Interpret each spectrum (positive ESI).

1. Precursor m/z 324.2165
79.0545 (I=6)(C6H7+)  81.0700 (I=8)(C6H9+)  95.0856 (I=7)(C7H11+)  97.1012 (I=6)(C7H13+)  98.0964 (I=7)(C6H12N+)  109.1011 (I=7)(C8H13+)  122.0602 (I=14)(C7H8NO+)  124.0758 (I=9)(C7H10NO+)  232.1692 (I=6)(C15H22NO+)  250.1801 (I=25)(C15H24NO2+)  260.1642 (I=10)(C16H22NO2+)  278.1754 (I=10)(C16H24NO3+)  296.2210 (I=13)(C17H30NO3+)  324.2180 (I=100)(C18H30NO4+ precursor)
-> Best ion formula, uncertain: C18H30NO4+. Confidence 0.74. RT 9.8 min.

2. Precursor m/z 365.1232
91.0542 (I=29)(C7H7+)  107.0492 (I=100)(C7H7O+)  121.0285 (I=84)(C7H5O2+)  131.0491 (I=27)(C9H7O+)  145.0649 (I=27)(C10H9O+)  147.0806 (I=43)(C10H11O+)  165.0911 (I=31)(C10H13O2+)  173.0599 (I=23)(C11H9O2+)  185.0596 (I=25)(C12H9O2+)  186.0678 (I=24)(C12H10O2+•)  201.0543 (I=25)(C12H9O3+)  203.0703 (I=23)(C12H11O3+)  243.1015 (I=97)(C15H15O3+)  261.1119 (I=53)(C15H17O4+)
-> Formula only (level 4): ion C18H21O8+; adduct uncertain. RT 9.7 min.

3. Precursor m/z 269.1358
79.0544 (I=11)(C6H7+)  81.0701 (I=28)(C6H9+)  83.0858 (I=6)(C6H11+)  91.0543 (I=8)(C7H7+)  93.0700 (I=23)(C7H9+)  95.0857 (I=9)(C7H11+)  97.0649 (I=6)(C6H9O+)  107.0856 (I=13)(C8H11+)  121.1011 (I=7)(C9H13+)  133.1013 (I=6)(C10H13+)  149.1328 (I=15)(C11H17+)  159.1170 (I=12)  195.0993 (I=19)(C9H16NaO3+)  269.1356 (I=100)(C12H22NaO5+ precursor)
-> Ion C12H22NaO5+, likely [M+Na]+ of C12H22O5; structure open. Confidence 0.96. RT 9.8 min.

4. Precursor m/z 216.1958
81.0701 (I=43)(C6H9+)  83.0857 (I=73)(C6H11+)  93.0700 (I=22)(C7H9+)  95.0856 (I=28)(C7H11+)  97.0648 (I=22)(C6H9O+)  97.1012 (I=47)(C7H13+)  107.0856 (I=39)(C8H11+)  111.0805 (I=21)(C7H11O+)  121.1012 (I=34)(C9H13+)  125.0961 (I=16)  135.1169 (I=14)(C10H15+)  163.1482 (I=100)(C12H19+)  181.1588 (I=48)(C12H21O+)  198.1853 (I=22)(C12H24NO+)
-> Ion formula C12H26NO2+; adduct and structure open. Confidence 1.00. RT 9.7 min.

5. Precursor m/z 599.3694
81.0701 (I=5)(C6H9+)  93.0700 (I=4)(C7H9+)  146.0602 (I=14)(C9H8NO+)  160.0759 (I=100)(C10H10NO+)  177.1024 (I=11)(C10H13N2O+)  599.3663 (I=8)(C34H51N2O7+ precursor)
-> Ion formula C34H51N2O7+; adduct and structure open. Confidence 0.99. RT 9.9 min.

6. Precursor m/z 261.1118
85.0285 (I=23)(C4H5O2+)  91.0543 (I=25)(C7H7+)  107.0492 (I=33)(C7H7O+)  109.0650 (I=20)(C7H9O+)  135.0806 (I=22)(C9H11O+)  145.0649 (I=49)(C10H9O+)  157.0649 (I=19)(C11H9O+)  163.0754 (I=30)(C10H11O2+)  171.0806 (I=26)(C12H11O+)  185.0600 (I=20)(C12H9O2+)  199.0755 (I=63)(C13H11O2+)  203.0703 (I=100)(C12H11O3+)  243.1017 (I=24)(C15H15O3+)  261.1101 (I=47)(C15H17O4+ precursor)
-> Ion formula C15H17O4+; adduct and structure open. Confidence 0.99. RT 9.8 min.

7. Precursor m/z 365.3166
137.1071 (I=1)(C8H13N2+)  138.1152 (I=1)  273.1844 (I=1)  305.2570 (I=1)  319.3113 (I=1)(C21H39N2+)  347.3062 (I=18)(C22H39N2O+)  365.3167 (I=100)(C22H41N2O2+ precursor)
-> Ion formula C22H41N2O2+; adduct and structure open. Confidence 0.99. RT 9.6 min.
Chance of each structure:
- 17-(1,2-dimethylimidazol-4-yl)heptadecanoic acid, Cc1nc(CCCCCCCCCCCCCCCCC(=O)O)cn1C as [M+H]+, p=0.06
- 17-(2,3-dimethyl-1H-imidazol-3-ium-4-yl)heptadecanoic acid, Cc1[nH]cc(CCCCCCCCCCCCCCCCC(=O)O)[n+]1C as [M]+, p=0.04
- 18-(1-methylimidazol-2-yl)octadecanoic acid, Cn1ccnc1CCCCCCCCCCCCCCCCCC(=O)O as [M+H]+, p=0.04
- not listed, p=0.86

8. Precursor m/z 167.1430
71.0495 (I=8)(C4H7O+)  79.0544 (I=15)(C6H7+)  81.0701 (I=49)(C6H9+)  83.0857 (I=66)(C6H11+)  84.9599 (I=7)  85.0649 (I=8)(C5H9O+)  93.0700 (I=39)(C7H9+)  95.0855 (I=11)(C7H11+)  97.0649 (I=15)(C6H9O+)  107.0856 (I=35)(C8H11+)  111.0805 (I=20)(C7H11O+)  121.1012 (I=18)(C9H13+)  149.1326 (I=92)(C11H17+)  167.1432 (I=100)(C11H19O+ precursor)
-> Level 3: related to the [M+H-2H2O]+ ion of 10-Hydroxydecanoic acid, O=C(O)CCCCCCCCCO, with +CH2 (+14.0157 Da). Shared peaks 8, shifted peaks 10. Ion formula C11H19O+. Probably one more CH2 (methylated form or homolog); the site is not known. The formula is firmer than the structure. RT 9.9 min.

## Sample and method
Organism or sample type: Solanum lycopersicum
Instrument: Q Exactive
Time: 1 days post planting
Method: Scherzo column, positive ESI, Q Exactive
Material: Seedling
Extract: methanol-water (1:1)
Title: Tomato Endophyte Positive Mode
Repository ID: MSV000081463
